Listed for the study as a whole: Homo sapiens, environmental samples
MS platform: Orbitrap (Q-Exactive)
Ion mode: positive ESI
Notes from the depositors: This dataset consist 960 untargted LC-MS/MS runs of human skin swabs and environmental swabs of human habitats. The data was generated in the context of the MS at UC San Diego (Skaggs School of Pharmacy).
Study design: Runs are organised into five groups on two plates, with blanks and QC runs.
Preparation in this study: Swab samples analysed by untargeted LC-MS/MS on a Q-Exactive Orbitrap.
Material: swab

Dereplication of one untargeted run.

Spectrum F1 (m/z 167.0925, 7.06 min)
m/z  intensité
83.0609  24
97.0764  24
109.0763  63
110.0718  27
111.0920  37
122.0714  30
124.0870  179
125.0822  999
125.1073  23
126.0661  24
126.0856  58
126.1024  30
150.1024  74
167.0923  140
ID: Ion C7H11N4O+, likely [M+H]+ of C7H10N4O; structure open. Confidence 0.95.
Possible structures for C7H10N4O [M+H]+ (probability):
  0.06 CC(=O)Nc1nc(C)nc(C)n1 (in silico)
  0.05 CC(=O)Nc1nnc(C)c(C)n1 (in silico)
  0.04 N-[6-(methylamino)pyrimidin-4-yl]acetamide, CNc1cc(NC(C)=O)ncn1
  0.85 none of these
Peak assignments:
  m/z 167.0923 C7H11N4O+ (precursor)
  m/z 125.0822 C5H9N4+ loss of C2H2O
  m/z 124.0870 C6H10N3+ loss of HNCO
  m/z 109.0763 C6H9N2+ loss of CH2N2O

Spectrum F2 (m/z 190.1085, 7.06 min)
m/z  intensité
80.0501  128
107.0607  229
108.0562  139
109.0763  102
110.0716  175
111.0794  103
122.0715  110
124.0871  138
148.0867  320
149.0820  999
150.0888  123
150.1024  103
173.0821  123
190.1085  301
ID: The ion is C9H12N5+. Confidence 0.97.
Peak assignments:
  m/z 190.1085 C9H12N5+ (precursor)
  m/z 173.0821 C9H9N4+ loss of NH3
  m/z 150.1024 C8H12N3+ loss of CN2
  m/z 149.0820 C7H9N4+ loss of C2H3N
  m/z 148.0867 C8H10N3+ loss of CH2N2
  m/z 124.0871 C6H10N3+ loss of C3H2N2
  m/z 122.0715 C6H8N3+ loss of C3H4N2
  m/z 110.0716 C5H8N3+ loss of C4H4N2
  m/z 109.0763 C6H9N2+ loss of C3H3N3
  m/z 108.0562 C5H6N3+ loss of C4H6N2
  m/z 107.0607 C6H7N2+ loss of C3H5N3
  m/z 80.0501 C5H6N+

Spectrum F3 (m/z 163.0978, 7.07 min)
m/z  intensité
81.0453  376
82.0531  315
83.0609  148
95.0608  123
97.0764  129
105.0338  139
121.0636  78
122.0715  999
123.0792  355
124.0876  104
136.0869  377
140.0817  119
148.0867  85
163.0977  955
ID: The ion is C8H11N4+. Confidence 1.00.
Peak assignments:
  m/z 163.0977 C8H11N4+ (precursor)
  m/z 136.0869 C7H10N3+ loss of HCN
  m/z 124.0876 C6H10N3+ loss of C2HN
  m/z 122.0715 C6H8N3+ loss of C2H3N
  m/z 97.0764 C5H9N2+ loss of C3H2N2
  m/z 95.0608 C5H7N2+ loss of C3H4N2
  m/z 83.0609 C4H7N2+ loss of C4H4N2
  m/z 81.0453 C4H5N2+ loss of C4H6N2

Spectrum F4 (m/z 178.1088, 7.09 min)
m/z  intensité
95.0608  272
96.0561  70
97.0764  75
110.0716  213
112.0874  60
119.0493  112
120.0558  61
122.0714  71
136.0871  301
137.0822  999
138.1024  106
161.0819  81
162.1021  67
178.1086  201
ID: The ion is C8H12N5+. Confidence 1.00.
Peak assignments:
  m/z 178.1086 C8H12N5+ (precursor)
  m/z 161.0819 C8H9N4+ loss of NH3
  m/z 138.1024 C7H12N3+ loss of CN2
  m/z 137.0822 C6H9N4+ loss of C2H3N
  m/z 136.0871 C7H10N3+ loss of CH2N2
  m/z 122.0714 C6H8N3+ loss of C2H4N2
  m/z 120.0558 C6H6N3+ loss of C2H6N2
  m/z 112.0874 C5H10N3+ loss of C3H2N2
  m/z 110.0716 C5H8N3+ loss of C3H4N2
  m/z 97.0764 C5H9N2+ loss of C3H3N3
  m/z 96.0561 C4H6N3+ loss of C4H6N2
  m/z 95.0608 C5H7N2+ loss of C3H5N3

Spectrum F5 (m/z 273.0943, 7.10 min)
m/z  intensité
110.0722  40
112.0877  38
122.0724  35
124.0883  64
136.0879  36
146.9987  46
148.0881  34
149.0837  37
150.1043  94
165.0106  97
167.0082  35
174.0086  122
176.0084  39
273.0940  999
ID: No confident match or formula.

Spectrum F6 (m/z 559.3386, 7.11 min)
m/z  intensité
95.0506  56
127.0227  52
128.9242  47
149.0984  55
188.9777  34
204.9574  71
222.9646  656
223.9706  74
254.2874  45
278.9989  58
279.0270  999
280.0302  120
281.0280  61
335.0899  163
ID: Unassigned.

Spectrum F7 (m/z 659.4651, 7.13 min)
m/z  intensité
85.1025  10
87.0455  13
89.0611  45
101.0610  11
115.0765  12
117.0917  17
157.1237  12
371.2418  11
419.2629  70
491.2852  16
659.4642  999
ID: No confident match or formula.

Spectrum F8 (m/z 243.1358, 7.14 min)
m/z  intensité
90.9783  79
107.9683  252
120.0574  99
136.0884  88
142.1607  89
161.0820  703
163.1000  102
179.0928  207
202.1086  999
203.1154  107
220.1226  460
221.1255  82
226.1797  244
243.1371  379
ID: The ion is C12H15N6+. This ion alone may not settle the call. Confidence 0.97.
Peak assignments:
  m/z 243.1371 C12H15N6+ (precursor)
  m/z 202.1086 C10H12N5+ loss of C2H3N
  m/z 161.0820 C8H9N4+ loss of C4H6N2

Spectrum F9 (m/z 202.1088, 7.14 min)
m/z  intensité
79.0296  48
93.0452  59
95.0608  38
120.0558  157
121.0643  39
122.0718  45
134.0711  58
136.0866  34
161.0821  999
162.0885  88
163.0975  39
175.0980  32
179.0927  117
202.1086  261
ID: The ion is C10H12N5+. Confidence 0.99.
Peak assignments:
  m/z 202.1086 C10H12N5+ (precursor)
  m/z 161.0821 C8H9N4+ loss of C2H3N
  m/z 134.0711 C7H8N3+ loss of C3H4N2
  m/z 122.0718 C6H8N3+ loss of C4H4N2
  m/z 120.0558 C6H6N3+ loss of C4H6N2
  m/z 93.0452 C5H5N2+
  m/z 79.0296 C4H3N2+

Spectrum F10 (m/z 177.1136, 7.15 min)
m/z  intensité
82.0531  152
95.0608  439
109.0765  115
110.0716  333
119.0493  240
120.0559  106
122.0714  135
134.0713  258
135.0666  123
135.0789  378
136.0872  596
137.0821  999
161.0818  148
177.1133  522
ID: Ion formula probably C9H13N4+. Confidence 0.85.
Peak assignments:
  m/z 177.1133 C9H13N4+ (precursor)
  m/z 161.0818 C8H9N4+ loss of CH4
  m/z 137.0821 C6H9N4+ loss of C3H4
  m/z 136.0872 C7H10N3+ loss of C2H3N
  m/z 134.0713 C7H8N3+ loss of C2H5N
  m/z 122.0714 C6H8N3+ loss of C3H5N
  m/z 120.0559 C6H6N3+ loss of C3H7N
  m/z 110.0716 C5H8N3+ loss of C4H5N
  m/z 109.0765 C6H9N2+ loss of C3H4N2
  m/z 95.0608 C5H7N2+ loss of C4H6N2

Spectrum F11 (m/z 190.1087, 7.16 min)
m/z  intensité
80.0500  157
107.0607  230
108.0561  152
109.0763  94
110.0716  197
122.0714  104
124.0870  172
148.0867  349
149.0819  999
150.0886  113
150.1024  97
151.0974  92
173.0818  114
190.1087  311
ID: The ion is C9H12N5+. Confidence 0.97.
Peak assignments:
  m/z 190.1087 C9H12N5+ (precursor)
  m/z 173.0818 C9H9N4+ loss of NH3
  m/z 151.0974 C7H11N4+ loss of C2HN
  m/z 150.1024 C8H12N3+ loss of CN2
  m/z 149.0819 C7H9N4+ loss of C2H3N
  m/z 148.0867 C8H10N3+ loss of CH2N2
  m/z 124.0870 C6H10N3+ loss of C3H2N2
  m/z 122.0714 C6H8N3+ loss of C3H4N2
  m/z 110.0716 C5H8N3+ loss of C4H4N2
  m/z 109.0763 C6H9N2+ loss of C3H3N3
  m/z 108.0561 C5H6N3+ loss of C4H6N2
  m/z 107.0607 C6H7N2+ loss of C3H5N3
  m/z 80.0500 C5H6N+

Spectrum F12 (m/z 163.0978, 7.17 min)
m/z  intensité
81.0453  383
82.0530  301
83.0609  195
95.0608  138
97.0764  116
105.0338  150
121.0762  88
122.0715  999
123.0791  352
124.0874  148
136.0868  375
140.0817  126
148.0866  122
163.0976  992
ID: The ion is C8H11N4+. Confidence 1.00.
Peak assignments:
  m/z 163.0976 C8H11N4+ (precursor)
  m/z 136.0868 C7H10N3+ loss of HCN
  m/z 124.0874 C6H10N3+ loss of C2HN
  m/z 122.0715 C6H8N3+ loss of C2H3N
  m/z 121.0762 C7H9N2+ loss of CH2N2
  m/z 97.0764 C5H9N2+ loss of C3H2N2
  m/z 95.0608 C5H7N2+ loss of C3H4N2
  m/z 83.0609 C4H7N2+ loss of C4H4N2
  m/z 81.0453 C4H5N2+ loss of C4H6N2

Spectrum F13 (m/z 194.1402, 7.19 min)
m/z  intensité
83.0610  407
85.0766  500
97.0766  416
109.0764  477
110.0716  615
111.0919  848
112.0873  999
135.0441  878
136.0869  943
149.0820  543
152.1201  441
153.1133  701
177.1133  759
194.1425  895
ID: The ion is C9H16N5+. Confidence 0.99.
Peak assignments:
  m/z 194.1425 C9H16N5+ (precursor)
  m/z 153.1133 C7H13N4+ loss of C2H3N
  m/z 149.0820 C7H9N4+ loss of C2H7N
  m/z 136.0869 C7H10N3+ loss of C2H6N2
  m/z 112.0873 C5H10N3+ loss of C4H6N2
  m/z 111.0919 C6H11N2+ loss of C3H5N3
  m/z 110.0716 C5H8N3+ loss of C4H8N2
  m/z 109.0764 C6H9N2+ loss of C3H7N3
  m/z 97.0766 C5H9N2+ loss of C4H7N3
  m/z 85.0766 C4H9N2+
  m/z 83.0610 C4H7N2+

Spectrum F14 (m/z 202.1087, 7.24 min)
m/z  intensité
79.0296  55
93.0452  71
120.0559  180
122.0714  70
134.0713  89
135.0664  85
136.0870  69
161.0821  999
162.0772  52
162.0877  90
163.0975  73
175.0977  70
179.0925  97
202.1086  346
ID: The ion is C10H12N5+. Confidence 0.99.
Peak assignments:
  m/z 202.1086 C10H12N5+ (precursor)
  m/z 175.0977 C9H11N4+ loss of HCN
  m/z 163.0975 C8H11N4+ loss of C2HN
  m/z 162.0772 C7H8N5+ loss of C3H4
  m/z 161.0821 C8H9N4+ loss of C2H3N
  m/z 136.0870 C7H10N3+ loss of C3H2N2
  m/z 134.0713 C7H8N3+ loss of C3H4N2
  m/z 122.0714 C6H8N3+ loss of C4H4N2
  m/z 120.0559 C6H6N3+ loss of C4H6N2
  m/z 93.0452 C5H5N2+
  m/z 79.0296 C4H3N2+

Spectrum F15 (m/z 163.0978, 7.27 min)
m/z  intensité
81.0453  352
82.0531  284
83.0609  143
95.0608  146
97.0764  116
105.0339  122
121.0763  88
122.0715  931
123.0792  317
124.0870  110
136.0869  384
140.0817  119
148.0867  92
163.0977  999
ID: The ion is C8H11N4+. Confidence 1.00.
Peak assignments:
  m/z 163.0977 C8H11N4+ (precursor)
  m/z 136.0869 C7H10N3+ loss of HCN
  m/z 124.0870 C6H10N3+ loss of C2HN
  m/z 122.0715 C6H8N3+ loss of C2H3N
  m/z 121.0763 C7H9N2+ loss of CH2N2
  m/z 97.0764 C5H9N2+ loss of C3H2N2
  m/z 95.0608 C5H7N2+ loss of C3H4N2
  m/z 83.0609 C4H7N2+ loss of C4H4N2
  m/z 81.0453 C4H5N2+ loss of C4H6N2

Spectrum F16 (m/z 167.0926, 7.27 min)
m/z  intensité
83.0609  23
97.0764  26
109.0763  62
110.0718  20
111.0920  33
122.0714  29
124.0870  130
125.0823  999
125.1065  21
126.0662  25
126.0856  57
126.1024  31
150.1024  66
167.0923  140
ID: Ion C7H11N4O+, likely [M+H]+ of C7H10N4O; structure open. Likely class: Organonitrogen compounds. Confidence 0.95.
Possible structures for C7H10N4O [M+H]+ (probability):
  0.06 CC(=O)Nc1nc(C)nc(C)n1 (in silico)
  0.05 CC(=O)Nc1nnc(C)c(C)n1 (in silico)
  0.04 N-[6-(methylamino)pyrimidin-4-yl]acetamide, CNc1cc(NC(C)=O)ncn1
  0.85 none of these
Peak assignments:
  m/z 167.0923 C7H11N4O+ (precursor)
  m/z 125.0823 C5H9N4+ loss of C2H2O
  m/z 124.0870 C6H10N3+ loss of HNCO
  m/z 109.0763 C6H9N2+ loss of CH2N2O

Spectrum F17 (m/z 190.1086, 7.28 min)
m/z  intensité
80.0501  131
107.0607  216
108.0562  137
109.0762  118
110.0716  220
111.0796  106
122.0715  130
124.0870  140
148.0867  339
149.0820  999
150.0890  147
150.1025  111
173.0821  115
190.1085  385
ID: The ion is C9H12N5+. Confidence 0.97.
Peak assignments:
  m/z 190.1085 C9H12N5+ (precursor)
  m/z 173.0821 C9H9N4+ loss of NH3
  m/z 150.1025 C8H12N3+ loss of CN2
  m/z 149.0820 C7H9N4+ loss of C2H3N
  m/z 148.0867 C8H10N3+ loss of CH2N2
  m/z 124.0870 C6H10N3+ loss of C3H2N2
  m/z 122.0715 C6H8N3+ loss of C3H4N2
  m/z 110.0716 C5H8N3+ loss of C4H4N2
  m/z 109.0762 C6H9N2+ loss of C3H3N3
  m/z 108.0562 C5H6N3+ loss of C4H6N2
  m/z 107.0607 C6H7N2+ loss of C3H5N3
  m/z 80.0501 C5H6N+

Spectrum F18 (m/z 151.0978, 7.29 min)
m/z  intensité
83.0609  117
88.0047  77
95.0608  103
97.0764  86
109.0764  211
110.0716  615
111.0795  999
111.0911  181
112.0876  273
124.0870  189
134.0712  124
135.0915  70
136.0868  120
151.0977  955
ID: The ion is C7H11N4+. Confidence 0.99.
Peak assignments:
  m/z 151.0977 C7H11N4+ (precursor)
  m/z 134.0712 C7H8N3+ loss of NH3
  m/z 124.0870 C6H10N3+ loss of HCN
  m/z 112.0876 C5H10N3+ loss of C2HN
  m/z 111.0911 C6H11N2+ loss of CN2
  m/z 110.0716 C5H8N3+ loss of C2H3N
  m/z 109.0764 C6H9N2+ loss of CH2N2
  m/z 97.0764 C5H9N2+ loss of C2H2N2
  m/z 95.0608 C5H7N2+ loss of C2H4N2
  m/z 83.0609 C4H7N2+ loss of C3H4N2

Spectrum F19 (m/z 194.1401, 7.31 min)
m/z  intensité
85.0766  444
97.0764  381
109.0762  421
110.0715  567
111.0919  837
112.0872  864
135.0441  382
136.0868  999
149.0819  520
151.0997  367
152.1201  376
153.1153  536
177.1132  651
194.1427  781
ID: No confident match or formula.

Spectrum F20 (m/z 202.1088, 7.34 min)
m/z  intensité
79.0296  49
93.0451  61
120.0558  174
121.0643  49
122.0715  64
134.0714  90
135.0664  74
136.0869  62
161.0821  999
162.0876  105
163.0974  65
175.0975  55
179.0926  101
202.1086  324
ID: The ion is C10H12N5+. Confidence 0.99.
Peak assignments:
  m/z 202.1086 C10H12N5+ (precursor)
  m/z 175.0975 C9H11N4+ loss of HCN
  m/z 163.0974 C8H11N4+ loss of C2HN
  m/z 161.0821 C8H9N4+ loss of C2H3N
  m/z 136.0869 C7H10N3+ loss of C3H2N2
  m/z 134.0714 C7H8N3+ loss of C3H4N2
  m/z 122.0715 C6H8N3+ loss of C4H4N2
  m/z 120.0558 C6H6N3+ loss of C4H6N2
  m/z 93.0451 C5H5N2+
  m/z 79.0296 C4H3N2+
